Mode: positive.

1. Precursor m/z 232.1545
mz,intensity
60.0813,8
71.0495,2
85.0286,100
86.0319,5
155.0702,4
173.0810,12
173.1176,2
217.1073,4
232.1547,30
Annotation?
Lipid CAR 4:0 (C11H21NO4, [M+H]+), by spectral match. The spectrum gives chain length, not branching or attachment site. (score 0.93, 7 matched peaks). Retention 0.4 min.
Annotated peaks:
  60.0813 = C3H10N+
  71.0495 = C4H7O+
  85.0286 = C4H5O2+
  173.0810 = C8H13O4+ loss of C3H9N
  232.1547 = C11H22NO4+ precursor

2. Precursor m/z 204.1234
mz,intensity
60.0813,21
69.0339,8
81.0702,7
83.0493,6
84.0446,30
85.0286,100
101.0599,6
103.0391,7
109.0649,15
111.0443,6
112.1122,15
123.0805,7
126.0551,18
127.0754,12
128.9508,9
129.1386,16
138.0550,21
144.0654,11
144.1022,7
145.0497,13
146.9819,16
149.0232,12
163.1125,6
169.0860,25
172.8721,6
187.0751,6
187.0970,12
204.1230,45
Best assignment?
Composition C9H18NO4+; not identified further. Retention 0.5 min.
Annotated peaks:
  60.0813 = C3H10N+
  69.0339 = C4H5O+
  81.0702 = C6H9+
  83.0493 = C5H7O+
  84.0446 = C4H6NO+
  85.0286 = C4H5O2+
  101.0599 = C5H9O2+
  103.0391 = C4H7O3+
  109.0649 = C7H9O+ loss of C2H9NO3
  111.0443 = C6H7O2+ loss of C3H11NO2
  112.1122 = C7H14N+ loss of C2H4O4
  123.0805 = C8H11O+ loss of CH7NO3
  126.0551 = C6H8NO2+ loss of C3H10O2
  127.0754 = C7H11O2+ loss of C2H7NO2
  138.0550 = C7H8NO2+ loss of C2H10O2
  144.0654 = C6H10NO3+ loss of C3H8O
  144.1022 = C7H14NO2+ loss of C2H4O2
  145.0497 = C6H9O4+ loss of C3H9N
  169.0860 = C9H13O3+ loss of H2O + NH3
  187.0970 = C9H15O4+ loss of NH3
  204.1230 = C9H18NO4+ precursor

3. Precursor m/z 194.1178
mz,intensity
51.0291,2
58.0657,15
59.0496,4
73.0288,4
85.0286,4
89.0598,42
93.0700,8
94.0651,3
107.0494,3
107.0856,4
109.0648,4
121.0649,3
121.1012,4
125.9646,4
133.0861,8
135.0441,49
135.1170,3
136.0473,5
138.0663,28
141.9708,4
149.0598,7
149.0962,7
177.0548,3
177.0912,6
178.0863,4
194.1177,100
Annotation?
Composition C11H16NO2+; not identified further. Retention 0.4 min.
Annotated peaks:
  58.0657 = C3H8N+
  59.0496 = C3H7O+
  73.0288 = C3H5O2+
  85.0286 = C4H5O2+
  93.0700 = C7H9+
  94.0651 = C6H8N+
  107.0494 = C7H7O+ loss of C4H9NO
  107.0856 = C8H11+ loss of C3H5NO2
  109.0648 = C7H9O+ loss of C4H7NO
  121.0649 = C8H9O+ loss of C3H7NO
  121.1012 = C9H13+ loss of C2H3NO2
  135.0441 = C8H7O2+ loss of C3H9N
  135.1170 = C10H15+ loss of CHNO2
  149.0598 = C9H9O2+ loss of C2H7N
  149.0962 = C10H13O+ loss of CH3NO
  177.0912 = C11H13O2+ loss of NH3
  178.0863 = C10H12NO2+ loss of CH4
  194.1177 = C11H16NO2+ precursor
Possible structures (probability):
  25% (4-carboxyphenyl)methyl-trimethylazanium, C[N+](C)(C)Cc1ccc(C(=O)O)cc1 as [M]+
  19% (3-carboxyphenyl)methyl-trimethylazanium, C[N+](C)(C)Cc1cccc(C(=O)O)c1 as [M]+
  6% 1,3-Benzodioxolylbutanamine, CCC(N)Cc1ccc2c(c1)OCO2 as [M+H]+
  50% something else

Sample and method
Organism or sample type: Homo sapiens
Mass spectrometer: Q Exactive
Material: human milk
Tags: Human milk, Breastmilk
